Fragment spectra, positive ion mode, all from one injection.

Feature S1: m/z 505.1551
91.0544 4
119.0494 10 C8H7O+
147.0444 13 C9H7O2+
175.0393 42 C10H7O3+
207.0656 100 C11H11O4+
351.1069 7 C17H19O8+
ID: C21H29O14+; most likely C21H28O14 as [M+H]+. No structure assigned. Estimated probability 0.98. RT = 128 s.
Candidates for C21H28O14 [M+H]+, with the chance of each: COc1cc(C=CC(=O)OCC2OC(OCC(O)C(O)C(=O)O)C(O)C(O)C2O)cc(OC)c1O (in silico): 21%; none of these: 79%

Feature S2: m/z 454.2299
120.0656 17 C4H10NO3+
153.1276 10 C10H17O+
184.1336 3
274.1653 17 C13H24NO5+
292.1758 100 C13H26NO6+
ID: Composition C19H36NO11+; not identified further. Class: Fatty Acyls. Estimated probability 0.93. RT = 130 s

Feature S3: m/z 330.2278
81.0703 9 C6H9+
84.0808 5 C5H10N+
116.1072 100 C6H14NO+
123.1172 25 C9H15+
134.0815 8 C5H12NO3+
330.2281 50 C17H32NO5+ precursor
ID: C17H32NO5+; most likely C17H31NO5 as [M+H]+. No structure assigned. Class: Fatty Acyls. Estimated probability 0.96. RT = 130 s.
Candidates for C17H31NO5 [M+H]+, with the chance of each: COCCN1C(C)(C)CC(OC(=O)CCCC(=O)O)CC1(C)C (in silico): 9%; COCCN1C(C)(C)CC(OC(=O)CCC(=O)OC)CC1(C)C (in silico): 6%; none of these: 85%

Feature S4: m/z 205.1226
83.0495 5 C5H7O+
93.0700 7 C7H9+
109.0651 5 C7H9O+ (C6H8O lost)
121.0650 9 C8H9O+ (C5H8O lost)
159.0811 8 C11H11O+ (C2H6O lost)
159.1171 10 C12H15+ (CH2O2 lost)
163.0757 7 C10H11O2+ (C3H6 lost)
177.1276 36 C12H17O+ (CO lost)
187.1124 5 C13H15O+ (H2O lost)
205.1227 100 C13H17O2+ precursor
ID: Composition C13H17O2+; not identified further. May be an in-source fragment. Estimated probability 1.00. RT = 131 s

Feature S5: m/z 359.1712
85.0287 6 C4H5O2+
107.0857 15 C8H11+
133.1012 7 C10H13+
151.1119 5 C10H15O+
167.1070 14 C10H15O2+
179.1071 14 C11H15O2+
197.1175 100 C11H17O3+
ID: C17H27O8+; most likely C17H26O8 as [M+H]+. No structure assigned. Estimated probability 0.99. RT = 133 s

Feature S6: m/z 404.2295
107.0857 6 C8H11+
123.0442 10 C7H7O2+
133.1013 34 C10H13+
137.0963 15 C9H13O+
147.1172 7 C11H15+
161.1327 12 C12H17+
171.1170 14 C13H15+
189.1277 39 C13H17O+
207.1383 100 C13H19O2+
225.1490 43 C13H21O3+
ID: C19H34NO8+; most likely C19H30O8 as [M+NH4]+. No structure assigned. Estimated probability 0.91. RT = 136 s

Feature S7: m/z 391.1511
120.0808 63 C8H10N+
138.0915 44 C8H12NO+
149.0233 49 C8H5O3+
220.0970 41 C12H14NO3+
313.1196 53 C17H17N2O4+ (C2H6O3 lost)
331.1295 100 C17H19N2O5+ (C2H4O2 lost)
341.1145 92 C18H17N2O5+ (CH6O2 lost)
349.1399 68 C17H21N2O6+ (C2H2O lost)
359.1240 83 C18H19N2O6+ (CH4O lost)
377.1355 47 C18H21N2O7+ (CH2 lost)
ID: C19H23N2O7+; most likely C19H22N2O7 as [M+H]+. No structure assigned. Estimated probability 0.76. RT = 138 s

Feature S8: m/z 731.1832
121.0285 85 C7H5O2+
139.0391 10 C7H7O3+
299.0553 53 C16H11O6+
329.0658 100 C17H13O7+
353.0672 39 C19H13O7+
383.0752 16 C20H15O8+
395.0764 14 C21H15O8+
413.0877 11 C21H17O9+
431.0971 18 C21H19O10+
449.1067 16 C21H21O11+
ID: C34H35O18+; most likely C34H34O18 as [M+H]+. No structure assigned. Class: Flavonoids. Estimated probability 1.00. RT = 139 s

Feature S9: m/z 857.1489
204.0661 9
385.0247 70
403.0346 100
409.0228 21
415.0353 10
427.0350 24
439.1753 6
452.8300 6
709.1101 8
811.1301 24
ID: No annotation. RT = 140 s

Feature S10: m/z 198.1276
91.0544 100 C7H7+
180.1385 23
181.1013 7 C14H13+ (NH3 lost)
198.1279 10 C14H16N+ precursor
ID: Composition C14H16N+; not identified further. Estimated probability 1.00. RT = 141 s

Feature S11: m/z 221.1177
121.1013 11 C9H13+
135.1169 9 C10H15+ (C3H2O3 lost)
137.0598 13 C8H9O2+ (C5H8O lost)
147.1169 8 C11H15+ (C2H2O3 lost)
160.0887 9 C11H12O+•
161.0962 10 C11H13O+ (C2H4O2 lost)
163.1119 20 C11H15O+ (C2H2O2 lost)
175.1118 24 C12H15O+ (CH2O2 lost)
203.1068 12 C13H15O2+ (H2O lost)
221.1176 100 C13H17O3+ precursor
ID: C13H17O3+; most likely C13H16O3 as [M+H]+. No structure assigned. Estimated probability 0.76. RT = 141 s

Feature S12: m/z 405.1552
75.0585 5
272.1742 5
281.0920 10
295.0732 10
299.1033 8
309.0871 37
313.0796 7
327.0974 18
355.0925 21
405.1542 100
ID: No annotation. RT = 142 s

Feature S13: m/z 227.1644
95.0494 55 C6H7O+
95.0857 41 C7H11+
107.0857 34 C8H11+
109.1013 34 C8H13+
121.1014 45 C9H13+
133.1013 88 C10H13+ (C3H10O3 lost)
151.1119 44 C10H15O+ (C3H8O2 lost)
173.1327 46 C13H17+ (3 H2O lost)
209.1537 62 C13H21O2+ (H2O lost)
227.1646 100 C13H23O3+ precursor
ID: Composition C13H23O3+; not identified further. Estimated probability 1.00. RT = 144 s

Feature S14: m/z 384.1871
85.0287 84 C4H5O2+
87.0078 33 C3H3O3+
97.0286 34 C5H5O2+
99.0442 13 C5H7O2+
105.0184 92 C3H5O4+
109.0285 32 C6H5O2+
127.0392 100 C6H7O3+
145.0497 39 C6H9O4+
159.0287 20 C6H7O5+
231.0504 26
ID: C15H30NO10+; most likely C15H26O10 as [M+NH4]+. No structure assigned. Class: Organooxygen compounds. Estimated probability 1.00. RT = 146 s.
Candidates for C15H26O10 [M+NH4]+, with the chance of each: CCCCOCCOC1OC(COC(=O)CC(=O)O)C(O)C(O)C1O (in silico): 19%; none of these: 81%

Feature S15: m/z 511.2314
125.1075 34 C7H13N2+
143.1183 90 C7H15N2O+
143.1875 6
163.0390 8 C9H7O3+
175.0394 39 C10H7O3+
207.0656 100 C11H11O4+
222.1590 7
ID: Composition C24H35N2O10+; not identified further. Estimated probability 0.94. RT = 146 s

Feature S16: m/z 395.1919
81.0338 9 C5H5O+
85.0287 47 C4H5O2+
87.0079 21 C3H3O3+
97.0286 21 C5H5O2+
105.0185 40 C3H5O4+
109.0286 20 C6H5O2+
111.1170 61 C8H15+
127.0391 42 C6H7O3+
129.1275 100 C8H17O+
145.0498 10 C6H9O4+
ID: C17H31O10+; most likely C17H30O10 as [M+H]+. No structure assigned. Class: Fatty Acyls. Estimated probability 0.97. RT = 147 s

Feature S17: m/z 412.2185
85.0287 41 C4H5O2+
87.0077 24 C3H3O3+
97.0287 24 C5H5O2+
105.0184 36 C3H5O4+
109.0286 16 C6H5O2+
111.1171 58 C8H15+
127.0392 53 C6H7O3+
129.1275 100 C8H17O+
145.0497 17 C6H9O4+
231.0504 15
ID: C17H34NO10+; most likely C17H30O10 as [M+NH4]+. No structure assigned. Class: Fatty Acyls. Estimated probability 0.99. RT = 148 s

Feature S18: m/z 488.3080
85.0287 4 C4H5O2+
115.0750 3
117.0912 100 C6H13O2+
127.0387 3
175.1332 34 C9H19O3+
193.1440 5 C9H21O4+
205.1005 3
233.1743 5 C12H25O4+
309.2273 99 C15H33O6+
ID: C21H46NO11+; most likely C21H42O11 as [M+NH4]+. No structure assigned. Estimated probability 0.99. RT = 150 s.
Candidates for C21H42O11 [M+NH4]+, with the chance of each: CC(O)COC(C)COC(C)COC(C)COC(C)COC1OC(CO)C(O)C(O)C1O (in silico): 9%; CC(CO)OCC(C)OCC(C)OCC(C)OCC(C)OC1OC(CO)C(O)C(O)C1O (in silico): 9%; none of these: 82%

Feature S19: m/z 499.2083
84.0810 28 C5H10N+
121.0285 100 C7H5O2+
130.0864 90 C6H12NO2+
250.1077 47 C13H16NO4+
ID: Composition C26H31N2O8+; not identified further. Estimated probability 0.96. RT = 154 s.
Candidates for C13H15NO4 [2M+H]+, with the chance of each: 1-(4-hydroxybenzoyl)piperidine-2-carboxylic acid, O=C(O)C1CCCCN1C(=O)c1ccc(O)cc1: 23%; 1-[(4-hydroxybenzoyl)amino]cyclopentane-1-carboxylic acid, O=C(NC1(C(=O)O)CCCC1)c1ccc(O)cc1: 8%; 1-(4-hydroxybenzoyl)-2-methylpyrrolidine-2-carboxylic acid, CC1(C(=O)O)CCCN1C(=O)c1ccc(O)cc1: 3%; none of these: 66%

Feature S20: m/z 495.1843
106.0736 3
133.1015 3 C10H13+
134.1044 6
194.1250 2
202.1798 2
247.1303 2 C13H20NaO3+
409.1839 19 C19H30NaO8+ (C3H2O3 lost)
433.1860 3
451.1939 48 C21H32NaO9+ (CO2 lost)
495.1857 100 C22H32NaO11+ precursor
ID: C22H32NaO11+; most likely C22H32O11 as [M+Na]+. No structure assigned. Estimated probability 0.93. RT = 155 s

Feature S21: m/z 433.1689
185.1151 12 C8H18NaO3+
213.1102 5 C9H18NaO4+
283.0603 7
337.0700 4
347.1691 31 C14H28NaO8+ (C3H2O3 lost)
389.1788 100 C16H30NaO9+ (CO2 lost)
433.1674 73 C17H30NaO11+ precursor
ID: C17H30NaO11+; most likely C17H30O11 as [M+Na]+. No structure assigned. Estimated probability 0.97. RT = 156 s

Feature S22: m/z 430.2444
81.0702 8 C6H9+
84.0810 6 C5H10N+
99.0442 7 C5H7O2+
102.0915 7 C5H12NO+
115.0391 11 C5H7O3+
123.1170 22 C9H15+
159.0655 27 C7H11O4+
176.0921 5 C7H14NO4+
216.1235 100 C10H18NO4+
430.2444 33 C21H36NO8+ precursor
ID: Composition C21H36NO8+; not identified further. Class: Carboxylic acids and derivatives. Estimated probability 0.99. RT = 158 s

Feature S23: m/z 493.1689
97.0291 2
163.0392 3 C9H7O3+
185.7798 2
407.1688 13 C19H28NaO8+ (C3H2O3 lost)
449.1789 65 C21H30NaO9+ (CO2 lost)
493.1678 100 C22H30NaO11+ precursor
ID: Composition C22H30NaO11+; not identified further. Estimated probability 0.98. RT = 158 s

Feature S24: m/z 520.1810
121.0286 49 C7H5O2+
145.0286 26 C9H5O2+
163.0389 3
165.0551 13 C9H9O3+
177.0549 100 C10H9O3+
182.0813 36 C9H12NO3+
219.1748 3
321.0982 3
501.7063 3
ID: C25H30NO11+; most likely C25H29NO11 as [M+H]+. No structure assigned. Class: Cinnamic acids and derivatives. Estimated probability 0.98. RT = 159 s

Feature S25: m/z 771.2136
145.0286 24 C9H5O2+
177.0549 100 C10H9O3+
283.0602 20 C16H11O5+
313.0705 35 C17H13O6+
321.0977 7 C16H17O7+
337.0709 16 C19H13O6+
367.0818 9 C20H15O7+
379.0818 7 C21H15O7+
415.1028 8 C21H19O9+
433.1135 8 C21H21O10+
ID: Composition C37H39O18+; not identified further. Class: Flavonoids. Estimated probability 1.00. RT = 160 s

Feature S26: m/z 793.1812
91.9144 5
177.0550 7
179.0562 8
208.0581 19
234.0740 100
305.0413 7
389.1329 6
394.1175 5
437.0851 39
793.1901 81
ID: No confident match or formula. RT = 161 s

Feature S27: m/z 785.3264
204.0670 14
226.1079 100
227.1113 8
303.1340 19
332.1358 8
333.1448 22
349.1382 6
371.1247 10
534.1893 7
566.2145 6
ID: Not annotated. RT = 161 s

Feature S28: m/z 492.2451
85.0287 25 C4H5O2+
105.0184 22 C3H5O4+
127.0392 28 C6H7O3+
133.1014 50 C10H13+
147.1170 25 C11H15+
153.0912 20 C9H13O2+
173.1328 43 C13H17+
191.1433 73 C13H19O+
209.1540 96 C13H21O2+
227.1646 100 C13H23O3+
ID: C22H38NO11+; most likely C22H34O11 as [M+NH4]+. No structure assigned. Estimated probability 0.99. RT = 163 s

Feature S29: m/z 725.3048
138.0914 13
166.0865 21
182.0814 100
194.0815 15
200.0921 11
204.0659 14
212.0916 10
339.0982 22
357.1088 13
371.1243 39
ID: Unassigned. RT = 166 s

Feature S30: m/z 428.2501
85.0286 100 C4H5O2+
87.0444 5 C4H7O2+
97.0286 61 C5H5O2+
109.0290 8 C6H5O2+
115.0394 33 C5H7O3+
127.0388 54 C6H7O3+
133.0496 33 C5H9O4+
145.0496 60 C6H9O4+
163.0610 17 C6H11O5+
259.0811 6
ID: C18H38NO10+; most likely C18H34O10 as [M+NH4]+. No structure assigned. Class: Fatty Acyls. Estimated probability 1.00. RT = 166 s

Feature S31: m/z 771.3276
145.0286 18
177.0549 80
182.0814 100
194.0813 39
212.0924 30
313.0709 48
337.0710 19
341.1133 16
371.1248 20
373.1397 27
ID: No confident match or formula. RT = 168 s

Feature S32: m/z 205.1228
93.0701 6 C7H9+
109.0650 5 C7H9O+ (C6H8O lost)
121.0649 10 C8H9O+ (C5H8O lost)
159.0808 7 C11H11O+ (C2H6O lost)
159.1171 11 C12H15+ (CH2O2 lost)
163.0756 8 C10H11O2+ (C3H6 lost)
163.1118 6 C11H15O+ (C2H2O lost)
177.1276 34 C12H17O+ (CO lost)
187.1119 6 C13H15O+ (H2O lost)
205.1226 100 C13H17O2+ precursor
ID: Composition C13H17O2+; not identified further. Estimated probability 1.00. RT = 168 s

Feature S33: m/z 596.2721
145.0286 21 C9H5O2+
163.1118 8 C11H15O+
177.0549 100 C10H9O3+
205.1227 15 C13H17O2+
223.1335 4
321.0973 8 C16H17O7+
339.1091 4 C16H19O8+
ID: C29H42NO12+; most likely C29H38O12 as [M+NH4]+. No structure assigned. Estimated probability 0.97. RT = 170 s

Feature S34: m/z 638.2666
105.0699 17 C8H9+
121.0650 21 C8H9O+
133.0649 21 C9H9O+
145.1011 29 C11H13+
173.0965 98 C12H13O+
187.1120 51 C13H15O+
197.0961 18 C14H13O+
205.1224 25 C13H17O2+
215.1071 100 C14H15O2+
233.1179 66 C14H17O3+
ID: Formula only (level 4): C27H40O16, [M+NH4]+. RT = 170 s

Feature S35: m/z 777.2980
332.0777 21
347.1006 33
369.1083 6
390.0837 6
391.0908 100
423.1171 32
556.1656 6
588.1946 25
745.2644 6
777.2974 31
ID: Unassigned. RT = 177 s

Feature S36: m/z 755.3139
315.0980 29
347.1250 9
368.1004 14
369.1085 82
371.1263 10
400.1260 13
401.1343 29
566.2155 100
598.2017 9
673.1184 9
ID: Unassigned. RT = 178 s

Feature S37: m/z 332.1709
93.0700 6 C7H9+
105.0700 55 C8H9+
107.0857 7 C8H11+
119.0857 11 C9H11+
133.1013 100 C10H13+
147.1170 57 C11H15+
151.0756 7 C9H11O2+
175.1120 13 C12H15O+
193.1226 51 C12H17O2+
ID: C15H26NO7+ fits the precursor and fragments; [M+NH4]+ of C15H22O7. Structure not assigned. RT = 179 s

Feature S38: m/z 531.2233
133.0649 38 C9H9O+
135.0443 4 C8H7O2+
145.0287 3
147.0450 3
147.1167 4
163.0392 100 C9H7O3+
189.1272 13 C13H17O+
191.1436 16 C13H19O+
207.1382 15 C13H19O2+
325.0906 3
ID: Composition C28H35O10+; not identified further. Estimated probability 0.95. RT = 181 s

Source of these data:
Sample origin: Cucumis melo (melon)
MS platform: Q Exactive
This injection: treatment: Bacillus subtilis 3610 alone; material: leaves; time: 5 days
Study: bacterized leaves
Keywords: Leaves changes after bacterization
